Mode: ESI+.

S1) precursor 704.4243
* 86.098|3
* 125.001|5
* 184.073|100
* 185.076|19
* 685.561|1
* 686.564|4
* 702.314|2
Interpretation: Level 4: C39H63NO8P+. Retention time: 351 s.

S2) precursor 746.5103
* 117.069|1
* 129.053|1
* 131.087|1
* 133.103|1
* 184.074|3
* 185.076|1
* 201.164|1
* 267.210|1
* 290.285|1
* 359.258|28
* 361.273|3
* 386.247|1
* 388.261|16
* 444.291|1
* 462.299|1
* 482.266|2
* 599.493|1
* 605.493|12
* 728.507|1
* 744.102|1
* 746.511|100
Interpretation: The ion is C43H73NO7P+. Class: Glycerophospholipids. Retention time: 359 s.

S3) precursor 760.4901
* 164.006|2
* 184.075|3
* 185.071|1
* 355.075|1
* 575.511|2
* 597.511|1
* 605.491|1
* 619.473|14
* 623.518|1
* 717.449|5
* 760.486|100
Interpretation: The ion is C41H72NNaO8P+. Class: Glycerophospholipids. Retention time: 362 s.

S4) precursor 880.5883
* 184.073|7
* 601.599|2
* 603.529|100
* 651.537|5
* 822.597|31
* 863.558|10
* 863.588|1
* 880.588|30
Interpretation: Ion C45H87NO13P+, likely [M+NH4]+ of C45H83O13P; structure open. Retention time: 362 s.

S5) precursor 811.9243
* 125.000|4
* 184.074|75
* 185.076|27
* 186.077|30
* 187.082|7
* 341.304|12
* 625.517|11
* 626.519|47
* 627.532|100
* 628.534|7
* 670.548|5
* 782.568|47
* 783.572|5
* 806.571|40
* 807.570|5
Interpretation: Unassigned. Retention time: 370 s.

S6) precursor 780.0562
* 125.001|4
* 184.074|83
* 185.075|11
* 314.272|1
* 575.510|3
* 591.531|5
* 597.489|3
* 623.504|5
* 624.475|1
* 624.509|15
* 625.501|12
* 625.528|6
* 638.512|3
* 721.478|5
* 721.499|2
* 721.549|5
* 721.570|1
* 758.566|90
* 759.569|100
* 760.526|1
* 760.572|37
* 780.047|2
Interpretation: No annotation. Retention time: 375 s.

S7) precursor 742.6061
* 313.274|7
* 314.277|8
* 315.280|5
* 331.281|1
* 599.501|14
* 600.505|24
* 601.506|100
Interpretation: Unassigned. Retention time: 384 s.

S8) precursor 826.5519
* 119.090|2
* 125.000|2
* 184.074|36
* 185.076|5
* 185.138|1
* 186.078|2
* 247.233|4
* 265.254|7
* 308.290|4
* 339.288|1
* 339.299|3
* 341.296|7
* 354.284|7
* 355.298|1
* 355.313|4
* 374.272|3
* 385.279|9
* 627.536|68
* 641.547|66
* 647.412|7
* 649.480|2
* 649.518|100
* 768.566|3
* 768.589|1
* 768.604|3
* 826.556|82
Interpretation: Lipid: PS 39:4 (C45H80NO10P, [M+H]+). Retention time: 385 s.

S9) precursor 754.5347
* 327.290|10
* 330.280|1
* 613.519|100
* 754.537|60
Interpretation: The ion is C42H77NO8P+. Class: Glycerophospholipids. Retention time: 405 s.

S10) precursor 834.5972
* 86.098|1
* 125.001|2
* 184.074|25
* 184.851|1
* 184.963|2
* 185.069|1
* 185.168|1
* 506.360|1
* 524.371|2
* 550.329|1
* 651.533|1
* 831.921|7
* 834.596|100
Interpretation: phosphatidylcholine; PC 40:6; C48H84NO8P; [M+H]+. Retention time: 405 s.

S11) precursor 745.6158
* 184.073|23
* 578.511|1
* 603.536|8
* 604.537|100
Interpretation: Ion C42H86N2O6P+, likely [M+H]+ of C42H85N2O6P; structure open. Class: Sphingolipids. Retention time: 412 s.

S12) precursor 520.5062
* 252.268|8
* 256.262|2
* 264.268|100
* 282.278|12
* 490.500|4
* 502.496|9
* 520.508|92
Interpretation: The ion is C34H66NO2+. Class: Sphingolipids. Retention time: 415 s.

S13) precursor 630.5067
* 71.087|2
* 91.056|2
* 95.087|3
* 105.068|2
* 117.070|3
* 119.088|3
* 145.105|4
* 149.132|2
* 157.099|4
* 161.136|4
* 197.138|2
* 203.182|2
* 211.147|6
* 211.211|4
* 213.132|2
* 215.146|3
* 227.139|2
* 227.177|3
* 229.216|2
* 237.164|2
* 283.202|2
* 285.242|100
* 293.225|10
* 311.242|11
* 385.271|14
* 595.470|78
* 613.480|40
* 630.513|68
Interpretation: [M+NH4]+ of DG 14:0_22:6, C39H64O5 (rule-based lipid annotation). Retention time: 417 s.

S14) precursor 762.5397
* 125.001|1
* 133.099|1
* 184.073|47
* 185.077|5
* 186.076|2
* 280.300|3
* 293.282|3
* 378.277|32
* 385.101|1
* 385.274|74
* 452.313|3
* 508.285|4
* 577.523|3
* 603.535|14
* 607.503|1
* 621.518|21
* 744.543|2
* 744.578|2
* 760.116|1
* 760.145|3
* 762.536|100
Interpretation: The ion is C44H77NO7P+. Class: Glycerophospholipids. Retention time: 418 s.

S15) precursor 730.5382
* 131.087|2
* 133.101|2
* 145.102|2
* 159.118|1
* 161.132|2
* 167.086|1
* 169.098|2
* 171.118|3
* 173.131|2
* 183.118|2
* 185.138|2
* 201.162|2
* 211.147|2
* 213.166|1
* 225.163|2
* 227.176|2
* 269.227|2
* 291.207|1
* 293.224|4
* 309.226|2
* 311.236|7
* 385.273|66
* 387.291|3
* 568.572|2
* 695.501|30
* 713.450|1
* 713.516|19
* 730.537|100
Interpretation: [M+NH4]+ of DG 22:6_22:6, C47H68O5 (rule-based lipid annotation). Retention time: 422 s.

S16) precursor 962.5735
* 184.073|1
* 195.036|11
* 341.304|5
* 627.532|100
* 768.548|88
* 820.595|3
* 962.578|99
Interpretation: No confident match or formula. Retention time: 424 s.

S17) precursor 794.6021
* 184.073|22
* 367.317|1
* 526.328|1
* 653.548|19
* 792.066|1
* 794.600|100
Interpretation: ether phosphatidylcholine; PC O-38:5; C46H84NO7P; [M+H]+. Retention time: 428 s.

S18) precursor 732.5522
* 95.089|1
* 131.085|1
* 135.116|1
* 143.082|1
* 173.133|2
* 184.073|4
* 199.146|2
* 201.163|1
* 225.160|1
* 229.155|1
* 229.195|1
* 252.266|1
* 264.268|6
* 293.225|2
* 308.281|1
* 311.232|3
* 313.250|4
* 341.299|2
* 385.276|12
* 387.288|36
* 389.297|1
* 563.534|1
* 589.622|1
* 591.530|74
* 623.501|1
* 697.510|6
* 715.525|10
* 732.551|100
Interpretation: The ion is C40H79NO8P+. Class: Glycerophospholipids. Retention time: 430 s.

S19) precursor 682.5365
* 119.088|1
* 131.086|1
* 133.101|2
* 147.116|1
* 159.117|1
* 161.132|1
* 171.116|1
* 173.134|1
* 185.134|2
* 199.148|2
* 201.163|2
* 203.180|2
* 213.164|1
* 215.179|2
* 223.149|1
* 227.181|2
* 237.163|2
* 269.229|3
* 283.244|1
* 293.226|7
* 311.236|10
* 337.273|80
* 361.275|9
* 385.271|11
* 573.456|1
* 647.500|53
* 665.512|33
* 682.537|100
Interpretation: [M+NH4]+ of DG 40:8, C43H68O5 (rule-based lipid annotation). Retention time: 433 s.

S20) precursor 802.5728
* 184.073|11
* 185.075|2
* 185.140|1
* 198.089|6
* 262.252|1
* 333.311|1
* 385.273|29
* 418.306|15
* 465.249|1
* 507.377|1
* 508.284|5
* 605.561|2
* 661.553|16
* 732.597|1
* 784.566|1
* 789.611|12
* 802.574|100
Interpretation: The ion is C47H81NO7P+. Class: Glycerophospholipids. Retention time: 436 s.

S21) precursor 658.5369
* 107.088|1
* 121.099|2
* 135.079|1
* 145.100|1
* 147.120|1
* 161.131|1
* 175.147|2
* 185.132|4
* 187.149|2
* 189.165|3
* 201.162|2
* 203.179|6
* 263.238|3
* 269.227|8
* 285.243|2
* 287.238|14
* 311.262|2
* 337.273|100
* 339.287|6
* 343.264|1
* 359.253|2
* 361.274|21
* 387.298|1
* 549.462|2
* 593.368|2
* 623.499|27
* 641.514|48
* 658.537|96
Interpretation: DG 18:2_20:4, C41H68O5, [M+NH4]+; diacylglycerol by its class-specific fragments. Retention time: 438 s.

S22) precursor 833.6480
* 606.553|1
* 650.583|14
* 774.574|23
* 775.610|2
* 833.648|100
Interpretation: [M+Na]+ of SM 42:3;O2, C47H91N2O6P. Retention time: 439 s.

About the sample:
Sample origin: Mus musculus
Sample metadata: material: Kidney; health: diabetic; method: positive ion mode; genotype: db/db diabetic
Project: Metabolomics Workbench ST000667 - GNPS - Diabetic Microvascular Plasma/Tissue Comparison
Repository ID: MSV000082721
